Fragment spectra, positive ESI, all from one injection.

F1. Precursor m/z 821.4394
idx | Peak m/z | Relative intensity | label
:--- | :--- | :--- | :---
1 | 127.087 | 35 | 
2 | 155.082 | 96 | C7H11N2O2+
3 | 169.133 | 424 | C9H17N2O+
4 | 170.136 | 38 | 
5 | 197.128 | 105 | C10H17N2O2+
6 | 215.139 | 908 | C10H19N2O3+
7 | 216.142 | 91 | 
8 | 272.160 | 374 | C12H22N3O4+
9 | 273.163 | 54 | 
10 | 310.212 | 81 | C16H28N3O3+
11 | 338.134 | 396 | 
12 | 339.137 | 70 | 
13 | 339.237 | 32 | 
14 | 367.233 | 118 | 
15 | 385.244 | 318 | 
16 | 386.246 | 61 | 
17 | 391.197 | 32 | 
18 | 409.207 | 502 | 
19 | 410.211 | 105 | 
20 | 437.202 | 999 | 
21 | 438.205 | 208 | 
22 | 522.291 | 67 | 
23 | 550.286 | 380 | 
24 | 551.289 | 112 | 
25 | 581.364 | 231 | 
26 | 582.367 | 70 | 
27 | 607.307 | 279 | 
28 | 608.311 | 83 | 
Annotation: Likely formula C38H60N8O12 ([M+H]+, ion C38H61N8O12+). Likely class: Polypeptides. Observed at 5.5 min.
Structure candidates for C38H60N8O12 [M+H]+, most likely first: CC(C)CC(NC(=O)C(NC(=O)C1CCCN1C(=O)C(CCC(=O)O)NC(=O)C1CCC(=O)N1)C(C)C)C(=O)NCC(=O)N1CCCC1C(=O)NC(C(=O)O)C(C)C (in silico): 0.20 | other: 0.80

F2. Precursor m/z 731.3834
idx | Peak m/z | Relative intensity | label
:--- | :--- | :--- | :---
1 | 169.132 | 90 | 
2 | 177.112 | 74 | 
3 | 212.102 | 90 | C9H14N3O3+
4 | 227.102 | 110 | 
5 | 229.155 | 542 | C11H21N2O3+
6 | 230.111 | 92 | 
7 | 244.129 | 87 | C11H14N7+
8 | 245.113 | 999 | C11H13N6O+
9 | 246.119 | 69 | 
10 | 267.134 | 101 | C14H15N6+
11 | 296.196 | 69 | 
12 | 338.137 | 86 | 
13 | 342.180 | 118 | C19H24N3O3+
14 | 344.180 | 145 | C24H23FN+
15 | 376.138 | 90 | 
16 | 384.212 | 115 | 
17 | 406.196 | 196 | C29H25FN+
18 | 409.210 | 114 | 
19 | 437.200 | 416 | 
20 | 440.250 | 192 | C29H31FN3+
21 | 455.258 | 165 | 
22 | 508.276 | 90 | 
23 | 534.220 | 126 | C33H29FN3O3+
24 | 536.271 | 190 | 
25 | 537.276 | 84 | 
26 | 583.325 | 292 | 
27 | 584.329 | 106 | 
28 | 635.345 | 110 | C36H43N8O3+
Annotation: Best formula C42H47FN8O3 as [M+H]+; not identified further. Observed at 6.4 min.

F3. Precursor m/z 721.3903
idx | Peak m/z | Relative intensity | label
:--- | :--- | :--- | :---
1 | 120.082 | 38 | C8H10N+
2 | 133.084 | 121 | 
3 | 175.095 | 31 | 
4 | 177.111 | 49 | 
5 | 181.060 | 33 | C8H9N2O3+
6 | 183.146 | 56 | C8H20N2NaO+
7 | 195.111 | 42 | C8H16N2NaO2+
8 | 197.090 | 30 | C7H14N2NaO3+
9 | 207.113 | 28 | 
10 | 211.140 | 27 | C6H19N4O4+
11 | 215.140 | 39 | 
12 | 217.131 | 35 | 
13 | 226.119 | 41 | 
14 | 229.157 | 107 | C14H22NaO+
15 | 230.155 | 29 | C15H20NO+
16 | 235.104 | 31 | 
17 | 244.128 | 121 | 
18 | 245.112 | 147 | 
19 | 309.097 | 27 | 
20 | 382.173 | 27 | 
21 | 461.233 | 63 | 
22 | 473.278 | 70 | 
23 | 495.261 | 38 | 
24 | 534.223 | 29 | C27H33N3NaO7+
25 | 583.326 | 28 | 
26 | 608.304 | 266 | C30H43N5NaO7+
27 | 609.306 | 133 | 
28 | 721.388 | 999 | C36H54N6NaO8+ (precursor)
Annotation: Likely formula C36H54N6O8 ([M+Na]+, ion C36H54N6NaO8+). This ion alone may not settle the call. Observed at 6.6 min.

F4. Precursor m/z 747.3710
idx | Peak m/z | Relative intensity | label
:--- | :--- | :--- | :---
1 | 116.071 | 50 | C5H10NO2+
2 | 136.076 | 38 | 
3 | 211.145 | 24 | 
4 | 229.154 | 28 | 
5 | 231.112 | 20 | 
6 | 233.128 | 999 | C13H17N2O2+
7 | 234.132 | 143 | 
8 | 235.132 | 14 | 
9 | 244.129 | 11 | 
10 | 259.109 | 15 | 
11 | 261.123 | 481 | C14H17N2O3+
12 | 262.127 | 84 | 
13 | 263.135 | 11 | 
14 | 279.133 | 89 | 
15 | 344.194 | 28 | 
16 | 346.215 | 15 | 
17 | 372.190 | 80 | 
18 | 373.192 | 23 | 
19 | 374.206 | 21 | 
20 | 376.186 | 246 | C19H26N3O5+
21 | 377.190 | 47 | 
22 | 441.251 | 29 | 
23 | 469.243 | 105 | 
24 | 470.247 | 28 | 
25 | 489.268 | 18 | 
26 | 604.312 | 29 | 
27 | 605.317 | 11 | 
28 | 632.307 | 21 | 
Annotation: Likely formula C39H50N6O9 ([M+H]+, ion C39H51N6O9+). Observed at 5.9 min.

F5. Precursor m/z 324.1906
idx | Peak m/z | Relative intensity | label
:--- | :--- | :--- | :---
1 | 109.076 | 63 | C6H9N2+
2 | 115.083 | 30 | 
3 | 116.073 | 51 | 
4 | 130.050 | 43 | C5H8NO3+
5 | 137.072 | 137 | 
6 | 138.074 | 27 | 
7 | 147.079 | 41 | 
8 | 150.078 | 162 | C8H10N2O+•
9 | 151.085 | 63 | 
10 | 151.125 | 118 | 
11 | 152.125 | 26 | 
12 | 165.064 | 56 | 
13 | 165.104 | 65 | 
14 | 167.118 | 63 | C9H15N2O+
15 | 169.133 | 59 | C9H17N2O+
16 | 176.064 | 23 | 
17 | 178.073 | 149 | C9H10N2O2+•
18 | 179.118 | 999 | C10H15N2O+
19 | 180.122 | 103 | 
20 | 181.099 | 27 | 
21 | 197.132 | 81 | C15H17+
22 | 207.113 | 539 | C11H15N2O2+
23 | 210.124 | 22 | 
24 | 227.107 | 46 | C15H15O2+
25 | 244.131 | 60 | C10H18N3O4+
26 | 278.191 | 78 | 
27 | 295.155 | 46 | 
28 | 324.192 | 368 | C16H26N3O4+ (precursor)
Annotation: Likely formula C16H25N3O4 ([M+H]+, ion C16H26N3O4+). Likely class: Carboxylic acids and derivatives. Observed at 6.9 min.

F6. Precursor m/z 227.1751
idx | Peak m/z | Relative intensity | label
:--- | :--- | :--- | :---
1 | 96.082 | 14 | 
2 | 97.065 | 14 | 
3 | 98.097 | 124 | C6H12N+
4 | 99.100 | 10 | 
5 | 112.112 | 42 | C7H14N+
6 | 113.035 | 65 | C4H5N2O2+
7 | 114.043 | 46 | 
8 | 114.092 | 416 | C6H12NO+
9 | 125.111 | 13 | 
10 | 126.092 | 48 | C7H12NO+
11 | 129.103 | 13 | 
12 | 137.131 | 11 | 
13 | 138.115 | 12 | 
14 | 143.120 | 15 | 
15 | 154.159 | 999 | C10H20N+
16 | 155.163 | 173 | 
17 | 156.165 | 14 | 
18 | 170.105 | 48 | 
19 | 171.110 | 16 | 
20 | 181.169 | 15 | 
21 | 182.154 | 354 | C11H20NO+
22 | 183.093 | 18 | 
23 | 183.157 | 68 | 
24 | 185.068 | 29 | 
25 | 199.179 | 208 | 
26 | 200.183 | 31 | 
27 | 227.175 | 195 | C12H23N2O2+ (precursor)
Annotation: Likely formula C12H22N2O2 ([M+H]+, ion C12H23N2O2+). Observed at 5.8 min.
Structure candidates for C12H22N2O2 [M+H]+, most likely first: Cyclo(L-leucyl-leucyl), CC(C)CC1NC(=O)C(CC(C)C)NC1=O: 0.49 | Cyclo-(Leu-Ile), CCC(C)C1N=C(O)C(CC(C)C)N=C1O: 0.06 | cyclo(L-isoleucyl-isoleucyl), CCC(C)C1NC(=O)C(C(C)CC)NC1=O: 0.05 | other: 0.40

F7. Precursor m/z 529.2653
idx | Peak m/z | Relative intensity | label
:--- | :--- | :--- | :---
1 | 130.065 | 66 | C9H8N+
2 | 133.086 | 17 | 
3 | 158.058 | 11 | 
4 | 177.114 | 14 | 
5 | 183.150 | 11 | 
6 | 227.118 | 852 | C14H15N2O+
7 | 228.121 | 169 | 
8 | 229.127 | 18 | 
9 | 229.154 | 123 | C11H21N2O3+
10 | 230.156 | 12 | 
11 | 255.113 | 999 | C15H15N2O2+
12 | 256.116 | 162 | 
13 | 257.120 | 26 | 
14 | 283.108 | 244 | C16H15N2O3+
15 | 284.109 | 44 | 
16 | 380.161 | 23 | 
Annotation: The ion is C27H37N4O7+. This ion alone may not settle the call. Observed at 6.5 min.

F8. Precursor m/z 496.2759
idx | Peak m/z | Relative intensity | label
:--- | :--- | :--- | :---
1 | 116.070 | 247 | C5H10NO2+
2 | 120.081 | 54 | C8H10N+
3 | 136.075 | 184 | C8H10NO+
4 | 155.081 | 84 | C7H11N2O2+
5 | 169.061 | 69 | C7H9N2O3+
6 | 183.076 | 216 | C8H11N2O3+
7 | 183.149 | 999 | C10H19N2O+
8 | 184.152 | 105 | 
9 | 185.056 | 66 | C7H9N2O4+
10 | 211.145 | 117 | C11H19N2O2+
11 | 217.134 | 58 | C13H17N2O+
12 | 226.082 | 45 | C9H12N3O4+
13 | 230.077 | 170 | C8H12N3O5+
14 | 233.128 | 108 | C13H17N2O2+
15 | 238.118 | 138 | C11H16N3O3+
16 | 240.171 | 41 | C12H22N3O2+
17 | 243.109 | 46 | C9H15N4O4+
18 | 245.128 | 44 | C14H17N2O2+
19 | 247.104 | 94 | C8H15N4O5+
20 | 248.139 | 39 | 
21 | 261.122 | 54 | 
22 | 266.113 | 987 | C12H16N3O4+
23 | 267.117 | 131 | 
24 | 328.223 | 38 | 
25 | 351.202 | 785 | C17H27N4O4+
26 | 352.206 | 150 | 
27 | 358.136 | 127 | C13H20N5O7+
28 | 379.197 | 67 | C18H27N4O5+
Annotation: Likely formula C23H37N5O7 ([M+H]+, ion C23H38N5O7+). Observed at 5.1 min.
Structure candidates for C23H37N5O7 [M+H]+, most likely first: CCC(C)C(NC(=O)C1CCCN1C(=O)CNC(=O)C1CCC(=O)N1)C(=O)NC(C(=O)O)C(C)C (in silico): 0.08 | CC(C)CC(NC(=O)C1CCCN1C(=O)CNC(=O)C1CCC(=O)N1)C(=O)NC(C(=O)O)C(C)C (in silico): 0.05 | other: 0.87

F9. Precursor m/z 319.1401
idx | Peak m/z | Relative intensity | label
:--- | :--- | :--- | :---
1 | 103.058 | 37 | 
2 | 105.045 | 28 | 
3 | 110.075 | 24 | 
4 | 120.080 | 32 | 
5 | 120.104 | 26 | 
6 | 125.101 | 23 | 
7 | 128.107 | 48 | C7H14NO+
8 | 145.052 | 27 | 
9 | 148.079 | 24 | 
10 | 158.118 | 90 | 
11 | 160.053 | 99 | 
12 | 178.062 | 999 | C8H8N3O2+
13 | 179.062 | 94 | 
14 | 185.057 | 25 | 
15 | 187.063 | 48 | 
16 | 188.044 | 76 | 
17 | 188.086 | 28 | 
18 | 204.121 | 27 | 
19 | 205.071 | 499 | C9H9N4O2+
20 | 206.057 | 696 | C9H8N3O3+
21 | 207.067 | 60 | C12H7N4+
22 | 217.071 | 62 | C10H9N4O2+
23 | 237.113 | 34 | 
24 | 255.125 | 115 | C14H15N4O+
25 | 256.104 | 33 | 
26 | 257.103 | 32 | 
27 | 273.134 | 304 | C14H17N4O2+
28 | 274.133 | 65 | 
Annotation: Likely formula C15H18N4O4 ([M+H]+, ion C15H19N4O4+). Observed at 6.3 min.

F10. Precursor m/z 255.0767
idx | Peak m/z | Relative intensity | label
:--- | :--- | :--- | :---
1 | 129.065 | 12 | 
2 | 143.081 | 22 | 
3 | 154.065 | 83 | C11H8N+
4 | 161.105 | 10 | 
5 | 162.088 | 11 | 
6 | 180.068 | 15 | 
7 | 181.077 | 630 | C12H9N2+
8 | 182.077 | 80 | 
9 | 183.059 | 11 | 
10 | 209.071 | 271 | C13H9N2O+
11 | 210.074 | 72 | 
12 | 227.081 | 999 | C13H11N2O2+
13 | 228.083 | 129 | 
14 | 229.090 | 18 | 
15 | 235.116 | 12 | 
16 | 237.067 | 11 | 
17 | 255.076 | 63 | C14H11N2O3+ (precursor)
Annotation: The ion is C14H11N2O3+. Observed at 7.0 min.

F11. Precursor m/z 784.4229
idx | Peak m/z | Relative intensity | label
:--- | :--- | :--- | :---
1 | 169.133 | 116 | 
2 | 195.113 | 55 | C10H15N2O2+
3 | 197.128 | 607 | C10H17N2O2+
4 | 198.132 | 73 | 
5 | 199.106 | 105 | C7H13N5O2+•
6 | 211.144 | 71 | C11H19N2O2+
7 | 215.139 | 71 | C10H19N2O3+
8 | 217.134 | 281 | C13H17N2O+
9 | 227.102 | 311 | 
10 | 229.154 | 78 | C11H21N2O3+
11 | 244.129 | 74 | 
12 | 245.127 | 247 | 
13 | 246.131 | 55 | 
14 | 247.128 | 65 | 
15 | 294.181 | 237 | C15H24N3O3+
16 | 326.172 | 73 | 
17 | 342.183 | 101 | 
18 | 344.182 | 999 | 
19 | 345.184 | 179 | 
20 | 360.193 | 60 | 
21 | 376.224 | 71 | 
22 | 413.253 | 102 | 
23 | 441.249 | 165 | 
24 | 473.276 | 475 | 
25 | 474.277 | 155 | 
26 | 491.248 | 79 | 
27 | 588.302 | 271 | 
28 | 589.307 | 102 | 
Annotation: Likely formula C39H57N7O10 ([M+H]+, ion C39H58N7O10+). Likely class: Carboxylic acids and derivatives. Observed at 5.5 min.
Structure candidates for C39H57N7O10 [M+H]+, most likely first: CC(C)C(NC(=O)C(CCC(=O)O)NC(=O)C1CCCN1C(=O)C(Cc1ccccc1)NC(=O)C1CCCN1C(=O)C(NC(=O)C1CCCN1)C(C)C)C(=O)O (in silico): 0.07 | CC(C)C(N)C(=O)N1CCCC1C(=O)N1CCCC1C(=O)NC(Cc1ccccc1)C(=O)N1CCCC1C(=O)NC(CCC(=O)O)C(=O)NC(C(=O)O)C(C)C (in silico): 0.04 | other: 0.89

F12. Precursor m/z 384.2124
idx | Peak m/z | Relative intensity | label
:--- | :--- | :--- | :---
1 | 99.057 | 35 | 
2 | 112.075 | 36 | 
3 | 113.115 | 37 | 
4 | 114.092 | 40 | 
5 | 115.090 | 36 | 
6 | 127.088 | 59 | 
7 | 132.070 | 31 | 
8 | 142.087 | 67 | C7H12NO2+
9 | 154.045 | 36 | 
10 | 155.081 | 35 | 
11 | 169.131 | 169 | 
12 | 170.082 | 82 | 
13 | 170.108 | 32 | 
14 | 181.132 | 36 | 
15 | 182.051 | 80 | 
16 | 183.081 | 33 | 
17 | 193.098 | 46 | C10H13N2O2+
18 | 194.053 | 66 | 
19 | 194.122 | 36 | 
20 | 197.088 | 32 | 
21 | 197.129 | 41 | C10H17N2O2+
22 | 215.140 | 999 | C10H19N2O3+
23 | 216.144 | 91 | 
24 | 217.142 | 47 | 
25 | 225.065 | 31 | 
26 | 239.140 | 31 | 
27 | 250.117 | 66 | 
28 | 267.135 | 405 | C13H19N2O4+
Annotation: Likely formula C18H29N3O6 ([M+H]+, ion C18H30N3O6+). Observed at 6.4 min.

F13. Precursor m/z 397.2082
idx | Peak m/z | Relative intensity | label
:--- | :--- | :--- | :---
1 | 110.071 | 98 | C5H8N3+
2 | 120.080 | 55 | 
3 | 127.089 | 70 | 
4 | 141.067 | 149 | 
5 | 155.079 | 82 | 
6 | 166.062 | 105 | C7H8N3O2+
7 | 169.059 | 194 | 
8 | 183.076 | 206 | C8H11N2O3+
9 | 183.149 | 561 | C10H19N2O+
10 | 184.151 | 73 | 
11 | 197.131 | 83 | 
12 | 201.121 | 58 | 
13 | 209.138 | 51 | C9H21O5+
14 | 211.144 | 59 | C11H19N2O2+
15 | 217.134 | 67 | C13H17N2O+
16 | 220.108 | 124 | C11H14N3O2+
17 | 223.154 | 75 | C10H23O5+
18 | 226.120 | 69 | C10H16N3O3+
19 | 229.155 | 999 | C11H21N2O3+
20 | 230.158 | 69 | 
21 | 237.135 | 247 | 
22 | 238.125 | 69 | 
23 | 251.147 | 51 | 
24 | 256.147 | 62 | 
25 | 266.113 | 254 | C12H16N3O4+
26 | 350.220 | 74 | 
27 | 351.208 | 100 | 
28 | 376.194 | 60 | 
Annotation: Likely formula C18H28N4O6 ([M+H]+, ion C18H29N4O6+). Observed at 4.8 min.
Structure candidates for C18H28N4O6 [M+H]+, most likely first: CCC(C)C(NC(=O)C1CCCN1C(=O)CNC(=O)C1CCC(=O)N1)C(=O)O (in silico): 0.12 | CC(C)CC(NC(=O)C1CCCN1C(=O)CNC(=O)C1CCC(=O)N1)C(=O)O (in silico): 0.06 | other: 0.82

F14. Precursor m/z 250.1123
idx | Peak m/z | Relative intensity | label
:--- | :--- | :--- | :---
1 | 95.062 | 67 | 
2 | 109.052 | 28 | 
3 | 120.045 | 64 | 
4 | 120.081 | 65 | C8H10N+
5 | 121.056 | 15 | 
6 | 123.051 | 18 | 
7 | 134.046 | 220 | C5H4N5+
8 | 135.092 | 21 | 
9 | 137.108 | 22 | 
10 | 138.065 | 28 | 
11 | 148.101 | 16 | 
12 | 152.058 | 30 | 
13 | 165.022 | 123 | C6H5N4S+
14 | 167.026 | 55 | 
15 | 179.121 | 16 | 
16 | 182.050 | 999 | C6H8N5S+
17 | 183.050 | 126 | 
18 | 184.049 | 16 | 
19 | 194.051 | 91 | 
20 | 206.128 | 19 | 
21 | 233.165 | 27 | 
22 | 242.092 | 18 | 
23 | 250.111 | 22 | C11H16N5S+ (precursor)
Annotation: Likely formula C11H15N5S ([M+H]+, ion C11H16N5S+). Observed at 6.8 min.
Structure candidates for C11H15N5S [M+H]+, most likely first: N-(3-methylbut-2-enyl)-2-methylsulfanyl-7H-purin-6-amine, CSc1nc(NCC=C(C)C)c2[nH]cnc2n1: 0.34 | other: 0.66

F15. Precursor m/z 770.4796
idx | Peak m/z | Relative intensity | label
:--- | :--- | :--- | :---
1 | 120.081 | 20 | 
2 | 126.055 | 20 | 
3 | 169.134 | 25 | 
4 | 171.149 | 35 | 
5 | 195.114 | 28 | 
6 | 197.128 | 39 | 
7 | 199.144 | 108 | C10H19N2O2+
8 | 200.145 | 15 | 
9 | 217.133 | 45 | C13H17N2O+
10 | 229.156 | 18 | 
11 | 245.127 | 70 | 
12 | 263.137 | 18 | 
13 | 279.171 | 37 | 
14 | 296.197 | 23 | 
15 | 298.212 | 27 | 
16 | 324.193 | 17 | 
17 | 342.182 | 46 | C19H24N3O3+
18 | 360.192 | 52 | 
19 | 361.193 | 14 | 
20 | 376.222 | 149 | 
21 | 377.228 | 33 | 
22 | 395.265 | 23 | 
23 | 473.275 | 999 | 
24 | 474.279 | 299 | 
25 | 475.281 | 45 | 
26 | 572.345 | 43 | C30H46N5O6+
27 | 573.346 | 19 | 
28 | 770.481 | 34 | C40H64N7O8+ (precursor)
Annotation: Likely formula C40H63N7O8 ([M+H]+, ion C40H64N7O8+). Observed at 5.3 min.
Structure candidates for C40H63N7O8 [M+H]+, most likely first: CC(C)CC(NC(=O)C(Cc1ccccc1)NC(=O)C1CCCN1C(=O)C1CCCN1C(=O)C(NC(=O)C(NC(=O)C(N)C(C)C)C(C)C)C(C)C)C(=O)O (in silico): 0.15 | other: 0.85

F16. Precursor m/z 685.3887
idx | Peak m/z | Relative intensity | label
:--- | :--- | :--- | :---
1 | 120.081 | 12 | 
2 | 155.084 | 11 | 
3 | 170.060 | 9 | 
4 | 183.147 | 30 | C8H20N2NaO+
5 | 197.126 | 12 | 
6 | 212.101 | 19 | C7H15N3NaO3+
7 | 215.135 | 19 | 
8 | 229.154 | 61 | 
9 | 230.112 | 16 | 
10 | 244.128 | 13 | 
11 | 255.115 | 13 | 
12 | 263.139 | 9 | 
13 | 284.127 | 15 | 
14 | 297.050 | 9 | 
15 | 298.056 | 10 | 
16 | 364.175 | 9 | 
17 | 365.224 | 9 | 
18 | 459.220 | 86 | 
19 | 460.226 | 15 | 
20 | 526.299 | 32 | C26H41N5NaO5+
21 | 527.298 | 16 | 
22 | 554.293 | 10 | 
23 | 571.328 | 9 | 
24 | 572.305 | 345 | 
25 | 573.309 | 94 | 
26 | 574.315 | 15 | 
27 | 622.029 | 10 | 
28 | 685.388 | 999 | C33H54N6NaO8+ (precursor)
Annotation: Likely formula C33H54N6O8 ([M+Na]+, ion C33H54N6NaO8+). This ion alone may not settle the call. Observed at 6.1 min.

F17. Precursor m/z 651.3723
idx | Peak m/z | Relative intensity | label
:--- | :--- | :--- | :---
1 | 129.092 | 10 | 
2 | 130.050 | 33 | 
3 | 131.089 | 14 | 
4 | 133.087 | 76 | 
5 | 146.093 | 11 | 
6 | 147.077 | 178 | C5H11N2O3+
7 | 147.103 | 14 | 
8 | 148.078 | 11 | 
9 | 169.132 | 15 | 
10 | 177.111 | 56 | 
11 | 191.127 | 24 | 
12 | 199.097 | 16 | 
13 | 221.137 | 12 | 
14 | 227.102 | 53 | C10H15N2O4+
15 | 228.107 | 11 | 
16 | 244.129 | 999 | C10H18N3O4+
17 | 245.132 | 136 | 
18 | 246.137 | 12 | 
19 | 309.181 | 249 | 
20 | 310.184 | 44 | 
21 | 408.250 | 15 | 
Annotation: The ion is C31H51N6O9+. Observed at 6.9 min.

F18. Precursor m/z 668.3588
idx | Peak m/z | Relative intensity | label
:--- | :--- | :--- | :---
1 | 116.071 | 24 | 
2 | 167.082 | 74 | C8H11N2O2+
3 | 183.149 | 21 | 
4 | 184.108 | 105 | C8H14N3O2+
5 | 185.092 | 29 | 
6 | 195.076 | 61 | C9H11N2O3+
7 | 201.123 | 87 | C9H17N2O3+
8 | 212.103 | 567 | C9H14N3O3+
9 | 213.106 | 58 | 
10 | 215.139 | 19 | 
11 | 217.134 | 32 | 
12 | 226.155 | 33 | 
13 | 227.103 | 42 | C10H15N2O4+
14 | 229.119 | 31 | 
15 | 229.155 | 999 | C11H21N2O3+
16 | 230.158 | 114 | 
17 | 233.095 | 29 | 
18 | 245.123 | 20 | 
19 | 264.134 | 28 | 
20 | 292.129 | 20 | 
21 | 309.147 | 61 | 
22 | 326.171 | 70 | 
23 | 327.171 | 18 | 
24 | 343.198 | 75 | 
25 | 377.220 | 21 | 
26 | 423.223 | 46 | 
27 | 440.250 | 409 | 
28 | 441.252 | 102 | 
Annotation: Likely formula C30H49N7O10 ([M+H]+, ion C30H50N7O10+). Observed at 4.6 min.

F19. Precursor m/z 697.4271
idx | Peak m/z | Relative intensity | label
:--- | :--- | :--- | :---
1 | 98.097 | 14 | 
2 | 120.081 | 33 | 
3 | 126.054 | 21 | 
4 | 167.117 | 14 | 
5 | 195.112 | 38 | 
6 | 197.165 | 141 | C11H21N2O+
7 | 198.166 | 11 | 
8 | 217.133 | 62 | 
9 | 225.159 | 114 | C12H21N2O2+
10 | 229.155 | 19 | 
11 | 244.130 | 12 | 
12 | 245.127 | 102 | 
13 | 246.129 | 16 | 
14 | 263.139 | 25 | 
15 | 279.170 | 76 | C15H23N2O3+
16 | 280.172 | 14 | 
17 | 297.107 | 12 | 
18 | 322.213 | 11 | 
19 | 342.181 | 54 | C19H24N3O3+
20 | 360.189 | 51 | 
21 | 361.192 | 13 | 
22 | 376.222 | 193 | 
23 | 377.223 | 37 | 
24 | 455.262 | 13 | 
25 | 473.275 | 999 | C25H37N4O5+
26 | 474.278 | 221 | 
27 | 475.281 | 45 | 
28 | 697.425 | 12 | C37H57N6O7+ (precursor)
Annotation: Likely formula C37H56N6O7 ([M+H]+, ion C37H57N6O7+). Observed at 6.2 min.

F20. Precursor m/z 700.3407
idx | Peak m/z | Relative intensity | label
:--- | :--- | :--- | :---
1 | 167.081 | 44 | C8H11N2O2+
2 | 183.148 | 36 | 
3 | 184.109 | 40 | 
4 | 199.071 | 36 | 
5 | 212.103 | 238 | C9H14N3O3+
6 | 215.102 | 32 | 
7 | 229.155 | 999 | C11H21N2O3+
8 | 230.158 | 112 | 
9 | 243.098 | 138 | 
10 | 270.109 | 24 | 
11 | 309.146 | 44 | 
12 | 314.136 | 163 | 
13 | 315.140 | 25 | 
14 | 343.197 | 66 | 
15 | 344.184 | 25 | 
16 | 423.223 | 36 | 
17 | 440.249 | 335 | 
18 | 441.252 | 82 | 
19 | 474.741 | 23 | 
20 | 480.208 | 50 | 
21 | 498.217 | 48 | 
22 | 516.209 | 48 | C30H28F2N3O3+
23 | 534.219 | 209 | 
24 | 535.223 | 60 | 
25 | 605.254 | 31 | 
26 | 619.305 | 35 | 
27 | 627.276 | 64 | C36H37F2N4O4+
28 | 647.301 | 68 | 
Annotation: Level 4: C38H43F2N7O4 | [M+H]+. Observed at 5.5 min.

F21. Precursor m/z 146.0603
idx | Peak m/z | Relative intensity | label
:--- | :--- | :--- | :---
1 | 101.041 | 42 | 
2 | 105.040 | 63 | 
3 | 105.075 | 44 | 
4 | 115.054 | 149 | 
5 | 117.057 | 904 | C8H7N+•
6 | 118.066 | 999 | C8H8N+
7 | 119.066 | 151 | 
8 | 133.053 | 146 | C8H7NO+•
9 | 143.073 | 203 | 
10 | 144.077 | 75 | 
Annotation: Best ion formula, uncertain: C9H8NO+. Observed at 5.7 min.

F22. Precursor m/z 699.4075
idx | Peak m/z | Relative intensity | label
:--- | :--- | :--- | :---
1 | 116.072 | 44 | 
2 | 120.080 | 75 | C8H10N+
3 | 126.055 | 41 | C6H8NO2+
4 | 133.088 | 79 | 
5 | 177.112 | 56 | 
6 | 186.093 | 45 | 
7 | 195.114 | 75 | C10H15N2O2+
8 | 217.132 | 146 | 
9 | 225.161 | 47 | 
10 | 227.137 | 56 | 
11 | 229.154 | 120 | C11H21N2O3+
12 | 230.110 | 54 | 
13 | 244.125 | 55 | C5H18N5O6+
14 | 245.126 | 139 | C9H17N4O4+
15 | 246.133 | 58 | 
16 | 263.137 | 39 | 
17 | 279.171 | 177 | C15H23N2O3+
18 | 280.172 | 34 | 
19 | 314.186 | 43 | C18H24N3O2+
20 | 341.179 | 44 | C10H25N6O7+
21 | 342.179 | 78 | C14H24N5O5+
22 | 360.191 | 78 | 
23 | 361.196 | 37 | 
24 | 376.222 | 291 | C20H30N3O4+
25 | 377.228 | 71 | 
26 | 473.275 | 999 | C25H37N4O5+
27 | 474.278 | 245 | 
28 | 475.283 | 46 | 
Annotation: Likely formula C36H54N6O8 ([M+H]+, ion C36H55N6O8+). Observed at 6.6 min.

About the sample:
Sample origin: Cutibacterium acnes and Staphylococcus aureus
MS platform: maXis
Preparation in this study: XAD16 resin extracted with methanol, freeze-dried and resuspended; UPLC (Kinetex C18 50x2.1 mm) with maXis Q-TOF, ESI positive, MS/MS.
This injection: extract: methanol-water (4:1); material: culture XAD16 extract; strain: KPA171202 and JE2; setting: anaerobic; method: C18 reversed phase, maXis Q-TOF, ESI positive; medium: BHI with XAD16; treatment: coculture
Title: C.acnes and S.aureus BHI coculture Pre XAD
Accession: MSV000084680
